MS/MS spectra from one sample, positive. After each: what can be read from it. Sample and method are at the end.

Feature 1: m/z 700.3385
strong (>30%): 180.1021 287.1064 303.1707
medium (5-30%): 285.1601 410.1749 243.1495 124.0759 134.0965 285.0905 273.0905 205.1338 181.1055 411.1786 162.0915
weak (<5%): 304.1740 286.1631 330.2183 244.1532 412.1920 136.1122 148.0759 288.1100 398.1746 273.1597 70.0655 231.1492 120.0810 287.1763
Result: C35H50N5O8S+; most likely C35H49N5O8S as [M+H]+. No structure assigned. Class: Tetrapyrroles and derivatives. (p = 0.93). Retention 3.6 min.
Chance of each structure for C35H49N5O8S [M+H]+: CCC1=C(C)C(Cc2[nH]c(Cc3[nH]c(CC4NC(=O)C(C)=C4CC)c(C)c3CCC(=O)O)c(CCC(=O)NCCS(=O)(=O)O)c2C)NC1=O (in silico) 0.06; CCC1=C(C)C(Cc2[nH]c(Cc3[nH]c(CC4NC(=O)C(C)=C4CC)c(C)c3CCC(=O)NCCS(=O)(=O)O)c(CCC(=O)O)c2C)NC1=O (in silico) 0.05; other 0.89
Assigned peaks: 410.1749 C19H28N3O5S+; 330.2183 C19H28N3O2+; 303.1707 C17H23N2O3+; 243.1495 C15H19N2O+; 205.1338 C12H17N2O+; 180.1021 C10H14NO2+; 162.0915 C10H12NO+; 134.0965 C9H12N+; 124.0759 C7H10NO+

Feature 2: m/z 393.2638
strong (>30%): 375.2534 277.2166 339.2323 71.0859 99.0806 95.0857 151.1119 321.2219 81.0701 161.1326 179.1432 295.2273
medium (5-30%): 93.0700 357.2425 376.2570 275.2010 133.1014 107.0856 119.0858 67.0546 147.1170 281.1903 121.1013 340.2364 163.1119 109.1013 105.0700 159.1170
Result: Ion formula C23H37O5+; adduct and structure open. (p = 0.99). Retention 3.6 min.
Assigned peaks: 375.2534 C23H35O4+ loss of H2O; 357.2425 C23H33O3+ loss of 2 H2O; 339.2323 C23H31O2+ loss of 3 H2O; 321.2219 C23H29O+ loss of H8O4; 295.2273 C18H31O3+ loss of C5H6O2; 281.1903 C20H25O+ loss of C3H12O4; 277.2166 C18H29O2+ loss of C5H8O3; 275.2010 C18H27O2+ loss of C5H10O3; 179.1432 C12H19O+; 163.1119 C11H15O+; 161.1326 C12H17+; 159.1170 C12H15+; 151.1119 C10H15O+; 147.1170 C11H15+; 133.1014 C10H13+; 119.0858 C9H11+; 109.1013 C8H13+; 107.0856 C8H11+; 105.0700 C8H9+; 99.0806 C6H11O+; 95.0857 C7H11+; 93.0700 C7H9+; 81.0701 C6H9+; 71.0859 C5H11+; 67.0546 C5H7+

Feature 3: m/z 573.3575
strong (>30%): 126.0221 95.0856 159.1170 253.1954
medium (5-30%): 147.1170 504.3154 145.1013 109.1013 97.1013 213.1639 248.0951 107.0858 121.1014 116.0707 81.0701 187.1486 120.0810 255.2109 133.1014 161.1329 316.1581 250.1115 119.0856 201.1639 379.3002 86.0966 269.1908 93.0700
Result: Ion formula probably C29H53N2O7S+. (p = 0.50). Retention 3.7 min.
Assigned peaks: 316.1581 C15H26NO4S+; 269.1908 C19H25O+; 255.2109 C19H27+; 253.1954 C19H25+; 250.1115 C10H20NO4S+; 248.0951 C10H18NO4S+; 213.1639 C16H21+; 201.1639 C15H21+; 187.1486 C14H19+; 161.1329 C12H17+; 159.1170 C12H15+; 147.1170 C11H15+; 145.1013 C11H13+; 133.1014 C10H13+; 126.0221 C2H8NO3S+; 120.0810 C8H10N+; 119.0856 C9H11+; 116.0707 C5H10NO2+; 109.1013 C8H13+; 107.0858 C8H11+; 97.1013 C7H13+; 95.0856 C7H11+; 93.0700 C7H9+; 86.0966 C5H12N+; 81.0701 C6H9+

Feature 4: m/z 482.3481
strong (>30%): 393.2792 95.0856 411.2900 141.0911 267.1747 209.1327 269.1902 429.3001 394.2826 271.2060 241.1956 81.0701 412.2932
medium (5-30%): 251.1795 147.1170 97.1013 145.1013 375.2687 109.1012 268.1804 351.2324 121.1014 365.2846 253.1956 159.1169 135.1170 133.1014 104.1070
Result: C27H48NO6+; most likely C27H44O6 as [M+NH4]+. No structure assigned. Class: Steroids and steroid derivatives. (p = 0.98). Retention 3.7 min.
Assigned peaks: 429.3001 C27H41O4+ loss of 2 H2O + NH3; 411.2900 C27H39O3+ loss of H9NO3; 393.2792 C27H37O2+ loss of H11NO4; 365.2846 C26H37O+ loss of CH11NO5; 351.2324 C24H31O2+ loss of C3H17NO4; 253.1956 C19H25+; 251.1795 C19H23+; 241.1956 C18H25+; 209.1327 C16H17+; 159.1169 C12H15+; 147.1170 C11H15+; 145.1013 C11H13+; 141.0911 C8H13O2+; 135.1170 C10H15+; 133.1014 C10H13+; 109.1012 C8H13+; 97.1013 C7H13+; 95.0856 C7H11+; 81.0701 C6H9+

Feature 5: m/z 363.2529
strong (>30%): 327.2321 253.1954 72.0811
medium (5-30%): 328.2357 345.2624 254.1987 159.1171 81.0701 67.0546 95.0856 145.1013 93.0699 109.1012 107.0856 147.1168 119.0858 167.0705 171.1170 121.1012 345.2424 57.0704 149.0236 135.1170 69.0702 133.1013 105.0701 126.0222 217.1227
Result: Ion formula C22H35O4+; adduct and structure open. Class: Steroids and steroid derivatives. (p = 0.99). Retention 3.8 min.
Chance of each structure: Bisnorcholic acid, CC(C(=O)O)C1CCC2C3C(O)CC4CC(O)CCC4(C)C3CC(O)C12C as [M+H-H2O]+ 0.41; Dinoravicholic acid, CC(C(=O)O)C1C(O)CC2C3C(O)CC4CC(O)CCC4(C)C3CCC21C as [M+H-H2O]+ 0.12; CC1C(=O)OC2CC3C4CCC5CC(O)CCC5(C)C4CC(O)C3(C)C21 as [M+H]+ 0.04; other 0.43
Assigned peaks: 345.2424 C22H33O3+ loss of H2O; 327.2321 C22H31O2+ loss of 2 H2O; 253.1954 C19H25+ loss of C3H10O4; 217.1227 C14H17O2+ loss of C8H18O2; 171.1170 C13H15+ loss of C9H20O4; 167.0705 C9H11O3+ loss of C13H24O; 159.1171 C12H15+; 149.0236 C8H5O3+; 147.1168 C11H15+; 145.1013 C11H13+; 135.1170 C10H15+; 133.1013 C10H13+; 119.0858 C9H11+; 109.1012 C8H13+; 107.0856 C8H11+; 105.0701 C8H9+; 95.0856 C7H11+; 93.0699 C7H9+; 81.0701 C6H9+; 69.0702 C5H9+; 67.0546 C5H7+; 57.0704 C4H9+

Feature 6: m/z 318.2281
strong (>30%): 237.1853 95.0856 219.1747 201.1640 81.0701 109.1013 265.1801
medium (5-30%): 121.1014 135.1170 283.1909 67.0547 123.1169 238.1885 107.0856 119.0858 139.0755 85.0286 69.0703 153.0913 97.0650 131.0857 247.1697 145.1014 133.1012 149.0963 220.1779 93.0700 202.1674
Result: C16H32NO5+; most likely C16H28O5 as [M+NH4]+. No structure assigned. (p = 0.98). Retention 3.9 min.
Assigned peaks: 283.1909 C16H27O4+ loss of H2O + NH3; 265.1801 C16H25O3+ loss of 2 H2O + NH3; 247.1697 C16H23O2+ loss of H9NO3; 237.1853 C15H25O2+ loss of CH7NO3; 219.1747 C15H23O+ loss of CH9NO4; 201.1640 C15H21+ loss of CH11NO5; 153.0913 C9H13O2+ loss of C7H19NO3; 149.0963 C10H13O+ loss of C6H19NO4; 145.1014 C11H13+ loss of C5H19NO5; 139.0755 C8H11O2+ loss of C8H21NO3; 135.1170 C10H15+ loss of C6H17NO5; 133.1012 C10H13+ loss of C6H19NO5; 131.0857 C10H11+ loss of C6H21NO5; 123.1169 C9H15+ loss of C7H17NO5; 119.0858 C9H11+ loss of C7H21NO5; 109.1013 C8H13+; 107.0856 C8H11+; 97.0650 C6H9O+; 95.0856 C7H11+; 93.0700 C7H9+; 85.0286 C4H5O2+; 81.0701 C6H9+; 69.0703 C5H9+; 67.0547 C5H7+

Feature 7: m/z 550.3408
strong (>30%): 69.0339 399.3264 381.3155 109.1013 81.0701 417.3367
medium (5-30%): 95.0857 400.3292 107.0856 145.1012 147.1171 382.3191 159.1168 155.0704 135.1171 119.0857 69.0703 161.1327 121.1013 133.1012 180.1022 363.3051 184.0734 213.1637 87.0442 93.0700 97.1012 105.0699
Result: C27H52NO8S+; most likely C27H48O8S as [M+NH4]+. No structure assigned. Class: Steroids and steroid derivatives. (p = 0.92). Retention 3.9 min.
Assigned peaks: 213.1637 C16H21+; 184.0734 C9H12O4+•; 180.1022 C10H14NO2+; 161.1327 C12H17+; 159.1168 C12H15+; 155.0704 C8H11O3+; 147.1171 C11H15+; 145.1012 C11H13+; 135.1171 C10H15+; 133.1012 C10H13+; 119.0857 C9H11+; 109.1013 C8H13+; 107.0856 C8H11+; 105.0699 C8H9+; 97.1012 C7H13+; 95.0857 C7H11+; 93.0700 C7H9+; 87.0442 C4H7O2+; 81.0701 C6H9+; 69.0703 C5H9+; 69.0339 C4H5O+

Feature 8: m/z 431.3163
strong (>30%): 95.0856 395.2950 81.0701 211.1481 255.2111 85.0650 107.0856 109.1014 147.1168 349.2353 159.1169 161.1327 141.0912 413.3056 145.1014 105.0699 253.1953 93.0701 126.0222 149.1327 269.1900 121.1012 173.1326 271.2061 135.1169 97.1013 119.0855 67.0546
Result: C27H43O4+; most likely C27H42O4 as [M+H]+. No structure assigned. (p = 0.84). Retention 4.0 min.
Assigned peaks: 413.3056 C27H41O3+ loss of H2O; 395.2950 C27H39O2+ loss of 2 H2O; 271.2061 C19H27O+ loss of C8H16O3; 269.1900 C19H25O+ loss of C8H18O3; 255.2111 C19H27+ loss of C8H16O4; 253.1953 C19H25+ loss of C8H18O4; 211.1481 C16H19+; 173.1326 C13H17+; 161.1327 C12H17+; 159.1169 C12H15+; 149.1327 C11H17+; 147.1168 C11H15+; 145.1014 C11H13+; 141.0912 C8H13O2+; 135.1169 C10H15+; 119.0855 C9H11+; 109.1014 C8H13+; 107.0856 C8H11+; 105.0699 C8H9+; 97.1013 C7H13+; 95.0856 C7H11+; 93.0701 C7H9+; 85.0650 C5H9O+; 81.0701 C6H9+; 67.0546 C5H7+

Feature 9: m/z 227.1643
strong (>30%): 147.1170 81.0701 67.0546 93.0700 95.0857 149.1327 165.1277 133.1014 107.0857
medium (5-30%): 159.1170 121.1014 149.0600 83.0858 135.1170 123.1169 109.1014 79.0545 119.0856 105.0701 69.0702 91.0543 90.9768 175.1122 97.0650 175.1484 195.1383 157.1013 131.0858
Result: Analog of FA 12:2;O2; mass difference -1.9793, +CH2 -O. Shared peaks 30, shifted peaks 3. Ion C13H23O3+, neutral C13H22O3. The link is tentative. Retention 4.3 min.
Assigned peaks: 175.1122 C12H15O+ loss of CH8O2; 165.1277 C11H17O+ loss of C2H6O2; 157.1013 C12H13+ loss of CH10O3; 147.1170 C11H15+ loss of C2H8O3; 133.1014 C10H13+ loss of C3H10O3; 123.1169 C9H15+ loss of C4H8O3; 119.0856 C9H11+ loss of C4H12O3; 109.1014 C8H13+ loss of C5H10O3; 107.0857 C8H11+ loss of C5H12O3; 105.0701 C8H9+ loss of C5H14O3; 97.0650 C6H9O+ loss of C7H14O2; 95.0857 C7H11+ loss of C6H12O3; 93.0700 C7H9+ loss of C6H14O3; 91.0543 C7H7+ loss of C6H16O3; 83.0858 C6H11+ loss of C7H12O3; 81.0701 C6H9+ loss of C7H14O3; 79.0545 C6H7+ loss of C7H16O3; 69.0702 C5H9+ loss of C8H14O3; 67.0546 C5H7+ loss of C8H16O3

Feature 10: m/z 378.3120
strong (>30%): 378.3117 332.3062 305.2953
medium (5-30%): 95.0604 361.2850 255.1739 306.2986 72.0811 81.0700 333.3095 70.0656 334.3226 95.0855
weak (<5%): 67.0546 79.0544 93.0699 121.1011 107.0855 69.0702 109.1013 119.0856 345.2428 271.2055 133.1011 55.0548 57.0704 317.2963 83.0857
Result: C22H40N3O2+; most likely C22H39N3O2 as [M+H]+. No structure assigned. (p = 0.79). Retention 4.4 min.
Assigned peaks: 378.3117 precursor; 361.2850 C22H37N2O2+ loss of NH3; 334.3226 C21H40N3+ loss of CO2; 332.3062 C21H38N3+ loss of CH2O2; 317.2963 C21H37N2+ loss of CH3NO2; 305.2953 C20H37N2+ loss of C2H3NO2; 271.2055 C19H27O+ loss of C3H13N3O; 133.1011 C10H13+; 119.0856 C9H11+; 109.1013 C8H13+; 107.0855 C8H11+; 95.0855 C7H11+; 95.0604 C5H7N2+; 93.0699 C7H9+; 83.0857 C6H11+; 81.0700 C6H9+; 79.0544 C6H7+; 72.0811 C4H10N+; 70.0656 C4H8N+; 69.0702 C5H9+; 67.0546 C5H7+; 57.0704 C4H9+; 55.0548 C4H7+

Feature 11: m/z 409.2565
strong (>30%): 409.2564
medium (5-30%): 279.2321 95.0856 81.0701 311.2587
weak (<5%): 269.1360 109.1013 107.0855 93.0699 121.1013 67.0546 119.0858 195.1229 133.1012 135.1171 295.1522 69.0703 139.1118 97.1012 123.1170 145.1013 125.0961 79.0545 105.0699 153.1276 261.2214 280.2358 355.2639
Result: C21H38NaO6+; most likely C21H38O6 as [M+Na]+. No structure assigned. Another ion of the same compound would help confirm this. (p = 0.91). Retention 4.4 min.
Assigned peaks: 409.2564 precursor; 311.2587 C19H35O3+ loss of C2H3NaO3; 295.1522 C14H24NaO5+ loss of C7H14O; 279.2321 C18H31O2+ loss of C3H7NaO4; 269.1360 C12H22NaO5+ loss of C9H16O; 261.2214 C18H29O+ loss of C3H9NaO5; 195.1229 C8H19O5+; 153.1276 C10H17O+; 145.1013 C11H13+; 139.1118 C9H15O+; 135.1171 C10H15+; 133.1012 C10H13+; 125.0961 C8H13O+; 123.1170 C9H15+; 119.0858 C9H11+; 109.1013 C8H13+; 107.0855 C8H11+; 105.0699 C8H9+; 97.1012 C7H13+; 95.0856 C7H11+; 93.0699 C7H9+; 81.0701 C6H9+; 79.0545 C6H7+; 69.0703 C5H9+; 67.0546 C5H7+

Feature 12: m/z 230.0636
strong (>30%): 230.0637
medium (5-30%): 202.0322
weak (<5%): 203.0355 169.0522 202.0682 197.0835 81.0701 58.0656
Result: C13H12NOS+; most likely C13H11NOS as [M+H]+. No structure assigned. (p = 0.91). Retention 4.5 min.
Chance of each structure for C13H11NOS [M+H]+: CCN1C(=O)c2cccc3c(S)ccc1c23 (in silico) 0.13; other 0.87
Assigned peaks: 230.0637 precursor; 202.0682 C12H12NS+ loss of CO; 202.0322 C11H8NOS+ loss of C2H4

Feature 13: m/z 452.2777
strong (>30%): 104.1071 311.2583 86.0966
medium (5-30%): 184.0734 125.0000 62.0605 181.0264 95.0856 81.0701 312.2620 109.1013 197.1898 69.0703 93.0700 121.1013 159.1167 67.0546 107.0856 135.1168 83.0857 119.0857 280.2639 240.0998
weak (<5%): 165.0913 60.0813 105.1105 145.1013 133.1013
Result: Ion formula C21H43NO7P+; adduct and structure open. Class: Glycerophospholipids. (p = 0.99). Retention 4.7 min.
Assigned peaks: 311.2583 C19H35O3+ loss of C2H8NO4P; 280.2639 C18H34NO+ loss of C3H9O6P; 240.0998 C8H19NO5P+; 197.1898 C13H25O+; 184.0734 C5H15NO4P+; 181.0264 C5H10O5P+; 165.0913 C10H13O2+; 159.1167 C12H15+; 145.1013 C11H13+; 135.1168 C10H15+; 133.1013 C10H13+; 125.0000 C2H6O4P+; 119.0857 C9H11+; 109.1013 C8H13+; 107.0856 C8H11+; 104.1071 C5H14NO+; 95.0856 C7H11+; 93.0700 C7H9+; 86.0966 C5H12N+; 83.0857 C6H11+; 81.0701 C6H9+; 69.0703 C5H9+; 67.0546 C5H7+; 62.0605 C2H8NO+; 60.0813 C3H10N+

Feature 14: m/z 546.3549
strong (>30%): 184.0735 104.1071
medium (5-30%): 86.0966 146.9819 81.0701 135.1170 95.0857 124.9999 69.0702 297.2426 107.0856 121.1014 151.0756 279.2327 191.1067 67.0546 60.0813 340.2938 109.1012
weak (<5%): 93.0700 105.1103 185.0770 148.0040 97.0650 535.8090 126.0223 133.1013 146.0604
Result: Ion formula C28H53NO7P+; adduct and structure open. Class: Glycerophospholipids. (p = 0.94). Retention 5.1 min.
Assigned peaks: 297.2426 C18H33O3+; 279.2327 C18H31O2+; 191.1067 C12H15O2+; 184.0735 C5H15NO4P+; 151.0756 C9H11O2+; 135.1170 C10H15+; 124.9999 C2H6O4P+; 109.1012 C8H13+; 107.0856 C8H11+; 104.1071 C5H14NO+; 95.0857 C7H11+; 93.0700 C7H9+; 86.0966 C5H12N+; 81.0701 C6H9+; 69.0702 C5H9+; 67.0546 C5H7+; 60.0813 C3H10N+

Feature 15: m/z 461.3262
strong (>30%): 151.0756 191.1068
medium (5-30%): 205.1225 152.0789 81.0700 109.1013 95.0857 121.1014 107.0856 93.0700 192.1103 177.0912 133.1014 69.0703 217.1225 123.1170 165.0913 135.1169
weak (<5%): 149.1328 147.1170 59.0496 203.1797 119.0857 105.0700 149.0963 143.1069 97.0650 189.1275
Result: Ion formula C28H45O5+; adduct and structure open. (p = 0.98). Retention 5.2 min.
Assigned peaks: 217.1225 C14H17O2+; 205.1225 C13H17O2+; 203.1797 C15H23+; 191.1068 C12H15O2+; 177.0912 C11H13O2+; 165.0913 C10H13O2+; 151.0756 C9H11O2+; 149.1328 C11H17+; 149.0963 C10H13O+; 147.1170 C11H15+; 135.1169 C10H15+; 133.1014 C10H13+; 123.1170 C9H15+; 119.0857 C9H11+; 109.1013 C8H13+; 107.0856 C8H11+; 105.0700 C8H9+; 95.0857 C7H11+; 93.0700 C7H9+; 81.0700 C6H9+; 69.0703 C5H9+; 59.0496 C3H7O+

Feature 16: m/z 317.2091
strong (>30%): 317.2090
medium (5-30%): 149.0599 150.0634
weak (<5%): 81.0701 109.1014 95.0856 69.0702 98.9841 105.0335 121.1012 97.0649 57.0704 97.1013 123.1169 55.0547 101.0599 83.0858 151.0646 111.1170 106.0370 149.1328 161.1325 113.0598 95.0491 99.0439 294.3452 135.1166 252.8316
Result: Ion formula C18H30NaO3+; adduct and structure open. Another ion of the same compound would help confirm this. (p = 0.97). Retention 5.4 min.
Assigned peaks: 317.2090 precursor; 161.1325 C12H17+ loss of C6H13NaO3; 149.1328 C11H17+ loss of C7H13NaO3; 149.0599 C9H9O2+ loss of C9H21NaO; 135.1166 C10H15+ loss of C8H15NaO3; 123.1169 C9H15+ loss of C9H15NaO3; 113.0598 C6H9O2+; 111.1170 C8H15+; 109.1014 C8H13+; 105.0335 C7H5O+; 101.0599 C5H9O2+; 99.0439 C5H7O2+; 97.1013 C7H13+; 97.0649 C6H9O+; 95.0856 C7H11+; 95.0491 C6H7O+; 83.0858 C6H11+; 81.0701 C6H9+; 69.0702 C5H9+; 57.0704 C4H9+; 55.0547 C4H7+

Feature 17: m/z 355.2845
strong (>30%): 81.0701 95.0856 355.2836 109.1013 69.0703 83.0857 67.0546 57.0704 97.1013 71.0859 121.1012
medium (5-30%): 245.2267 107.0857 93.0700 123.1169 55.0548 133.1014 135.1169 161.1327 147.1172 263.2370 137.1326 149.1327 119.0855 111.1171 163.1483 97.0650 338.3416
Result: Ion formula C21H39O4+; adduct and structure open. Class: Fatty Acyls. (p = 1.00). Retention 5.6 min.
Assigned peaks: 355.2836 precursor; 263.2370 C18H31O+ loss of C3H8O3; 245.2267 C18H29+ loss of C3H10O4; 163.1483 C12H19+ loss of C9H20O4; 161.1327 C12H17+ loss of C9H22O4; 149.1327 C11H17+; 147.1172 C11H15+; 137.1326 C10H17+; 135.1169 C10H15+; 133.1014 C10H13+; 123.1169 C9H15+; 119.0855 C9H11+; 111.1171 C8H15+; 109.1013 C8H13+; 107.0857 C8H11+; 97.1013 C7H13+; 97.0650 C6H9O+; 95.0856 C7H11+; 93.0700 C7H9+; 83.0857 C6H11+; 81.0701 C6H9+; 71.0859 C5H11+; 69.0703 C5H9+; 67.0546 C5H7+; 57.0704 C4H9+; 55.0548 C4H7+

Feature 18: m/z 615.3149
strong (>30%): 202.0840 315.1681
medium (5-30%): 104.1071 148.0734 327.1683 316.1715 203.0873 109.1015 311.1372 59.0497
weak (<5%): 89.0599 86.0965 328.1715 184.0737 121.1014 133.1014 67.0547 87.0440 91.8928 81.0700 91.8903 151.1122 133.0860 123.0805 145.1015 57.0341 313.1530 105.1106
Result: C33H44N4NaO6+; most likely C33H44N4O6 as [M+Na]+. No structure assigned. (p = 0.94). Retention 5.6 min.
Chance of each structure for C33H44N4O6 [M+Na]+: C=CC1=C(C)C(Cc2[nH]c(CC3=C(CCC(=O)O)C(C)C(=CC4NC(=O)C(C)C4CC)N3)c(CCC(=O)O)c2C)NC1=O 0.14; other 0.86
Assigned peaks: 327.1683 C17H24N2NaO3+; 315.1681 C16H24N2NaO3+; 311.1372 C16H20N2NaO3+; 202.0840 C10H13NNaO2+; 148.0734 C7H11NNaO+; 109.1015 C8H13+; 104.1071 C5H14NO+; 86.0965 C5H12N+; 59.0497 C3H7O+

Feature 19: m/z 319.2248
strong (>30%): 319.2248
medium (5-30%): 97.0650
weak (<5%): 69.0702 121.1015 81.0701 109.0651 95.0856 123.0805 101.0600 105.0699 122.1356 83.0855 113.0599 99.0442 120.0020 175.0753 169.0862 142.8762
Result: Ion formula C18H32NaO3+; adduct and structure open. Another ion of the same compound would help confirm this. (p = 0.98). Retention 5.6 min.
Assigned peaks: 319.2248 precursor; 169.0862 C9H13O3+ loss of C9H19Na; 123.0805 C8H11O+ loss of C10H21NaO2; 113.0599 C6H9O2+; 109.0651 C7H9O+; 105.0699 C8H9+; 101.0600 C5H9O2+; 99.0442 C5H7O2+; 97.0650 C6H9O+; 95.0856 C7H11+; 83.0855 C6H11+; 81.0701 C6H9+; 69.0702 C5H9+

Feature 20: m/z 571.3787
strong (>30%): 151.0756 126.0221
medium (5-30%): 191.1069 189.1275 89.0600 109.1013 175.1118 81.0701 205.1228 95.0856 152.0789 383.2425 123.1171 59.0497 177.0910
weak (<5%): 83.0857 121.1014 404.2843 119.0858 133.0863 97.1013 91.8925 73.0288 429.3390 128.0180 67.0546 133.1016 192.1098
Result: C30H55N2O6S+; most likely C30H51NO6S as [M+NH4]+. No structure assigned. Class: Prenol lipids. (p = 0.97). Retention 5.7 min.
Chance of each structure for C30H51NO6S [M+NH4]+: Cc1c(O)cc2c(c1C)OC(C)(CCCC(C)CCCC(C)CCCC(C)C(=O)NCCS(=O)(=O)O)CC2 (in silico) 0.15; other 0.85
Assigned peaks: 404.2843 C21H42NO4S+ loss of C9H13NO2; 383.2425 C21H35O6+ loss of C9H20N2S; 205.1228 C13H17O2+; 191.1069 C12H15O2+; 189.1275 C13H17O+; 177.0910 C11H13O2+; 175.1118 C12H15O+; 151.0756 C9H11O2+; 126.0221 C2H8NO3S+; 123.1171 C9H15+; 109.1013 C8H13+; 95.0856 C7H11+; 83.0857 C6H11+; 81.0701 C6H9+; 59.0497 C3H7O+

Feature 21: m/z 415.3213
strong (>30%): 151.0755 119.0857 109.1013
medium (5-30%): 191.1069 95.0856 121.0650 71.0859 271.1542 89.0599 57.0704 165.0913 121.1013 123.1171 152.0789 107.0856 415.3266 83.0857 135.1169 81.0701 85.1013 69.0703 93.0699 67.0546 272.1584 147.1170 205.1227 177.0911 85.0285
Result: Ion formula C27H43O3+; adduct and structure open. (p = 0.98). Retention 5.7 min.
Assigned peaks: 205.1227 C13H17O2+; 191.1069 C12H15O2+; 177.0911 C11H13O2+; 165.0913 C10H13O2+; 151.0755 C9H11O2+; 147.1170 C11H15+; 135.1169 C10H15+; 123.1171 C9H15+; 121.0650 C8H9O+; 119.0857 C9H11+; 109.1013 C8H13+; 107.0856 C8H11+; 95.0856 C7H11+; 93.0699 C7H9+; 85.1013 C6H13+; 85.0285 C4H5O2+; 83.0857 C6H11+; 81.0701 C6H9+; 71.0859 C5H11+; 69.0703 C5H9+; 67.0546 C5H7+; 57.0704 C4H9+

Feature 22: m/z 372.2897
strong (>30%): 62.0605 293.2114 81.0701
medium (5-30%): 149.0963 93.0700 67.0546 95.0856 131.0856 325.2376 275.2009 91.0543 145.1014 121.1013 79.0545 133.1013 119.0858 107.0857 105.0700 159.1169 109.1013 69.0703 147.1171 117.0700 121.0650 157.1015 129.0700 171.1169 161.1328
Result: Fragments are those of a N-acylethanolamine. Mass fits NAE 22:6, C24H37NO2, as [M+H]+. Retention 5.8 min.
Assigned peaks: 275.2009 C18H27O2+ loss of C6H11N; 171.1169 C13H15+; 161.1328 C12H17+; 159.1169 C12H15+; 157.1015 C12H13+; 149.0963 C10H13O+; 147.1171 C11H15+; 145.1014 C11H13+; 133.1013 C10H13+; 131.0856 C10H11+; 129.0700 C10H9+; 121.0650 C8H9O+; 119.0858 C9H11+; 117.0700 C9H9+; 109.1013 C8H13+; 107.0857 C8H11+; 105.0700 C8H9+; 95.0856 C7H11+; 93.0700 C7H9+; 91.0543 C7H7+; 81.0701 C6H9+; 79.0545 C6H7+; 69.0703 C5H9+; 67.0546 C5H7+; 62.0605 C2H8NO+

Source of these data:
Organism: Mus musculus
Acquired on: Q Exactive
Material: feces
Method: C18 positive mode DDA Q Exactive
Data set: Maternal Infant Mouse Antibiotics
Repository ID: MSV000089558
